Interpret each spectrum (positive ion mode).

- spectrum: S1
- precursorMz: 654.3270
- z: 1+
• 56.0503: 8 C3H6N+
• 79.0549: 5 C6H7+
• 91.0547: 6 C7H7+
• 105.0703: 50 C8H9+
• 107.0496: 29 C7H7O+
• 107.0860: 6 C8H11+
• 119.0858: 20 C9H11+
• 120.0810: 100 C8H10N+
• 121.1013: 9 C9H13+
• 131.0855: 9 C10H11+
• 133.1013: 7 C10H13+
• 134.0968: 9 C9H12N+
• 149.0600: 6 C9H9O2+
• 159.1165: 5 C12H15+
• 162.0912: 38 C10H12NO+
• 180.1018: 13 C10H14NO2+
• 183.1176: 11 C14H15+
• 194.1179: 19 C11H16NO2+
• 249.1641: 6 C19H21+
• 267.1746: 17 C19H23O+
• 326.2108: 9 C21H28NO2+
• 594.3021: 9
$$$$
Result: Ion C36H48NO10+, likely [M+H]+ of C36H47NO10; structure open. (p = 0.99). Collision energy 27.5.

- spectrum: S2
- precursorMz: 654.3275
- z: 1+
• 56.0504: 7 C3H6N+
• 91.0548: 6 C7H7+
• 105.0703: 51 C8H9+
• 107.0495: 43 C7H7O+
• 107.0859: 7 C8H11+
• 119.0857: 19 C9H11+
• 120.0810: 100 C8H10N+
• 121.1013: 8 C9H13+
• 131.0494: 5 C9H7O+
• 131.0859: 8 C10H11+
• 134.0961: 6 C9H12N+
• 137.0962: 6 C9H13O+
• 149.0598: 7 C9H9O2+
• 162.0913: 36 C10H12NO+
• 180.1019: 16 C10H14NO2+
• 183.1168: 12 C14H15+
• 194.1179: 28 C11H16NO2+
• 239.1794: 5 C18H23+
• 249.1639: 6 C19H21+
• 267.1739: 16 C19H23O+
• 326.2112: 7 C21H28NO2+
• 594.3018: 11
$$$$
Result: Ion C36H48NO10+, likely [M+H]+ of C36H47NO10; structure open. (p = 0.99). Collision energy 27.5.

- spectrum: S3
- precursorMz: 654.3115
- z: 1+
• 105.0702: 51 C8H9+
• 107.0496: 83 C7H7O+
• 119.0856: 31 C9H11+
• 131.0855: 41 C10H11+
• 135.0805: 30 C9H11O+
• 149.0599: 33 C9H9O2+
• 193.1010: 39 C15H13+
• 194.1195: 55
• 207.1171: 35 C16H15+
• 209.1330: 32 C16H17+
• 219.1169: 44 C17H15+
• 234.1401: 42 C18H18+•
• 237.1270: 39 C17H17O+
• 249.1644: 87 C19H21+
• 262.1357: 34 C19H18O+•
• 267.1747: 37 C19H23O+
• 277.1584: 100 C20H21O+
• 295.1692: 77 C20H23O2+
• 337.1805: 58 C22H25O3+
• 355.1912: 43 C22H27O4+
• 397.2014: 36 C24H29O5+
• 457.2189: 31
$$$$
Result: Ion C32H48NO13+, likely [M+NH4]+ of C32H44O13; structure open. (p = 0.95). Collision energy 27.5.

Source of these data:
Source given for the study: Taxus wallichiana var. chinensis
Acquired on: Q Exactive
Study: Reference metabolome of Taxus wallichiana var. chinensis, several tissues, redundant spectra removed
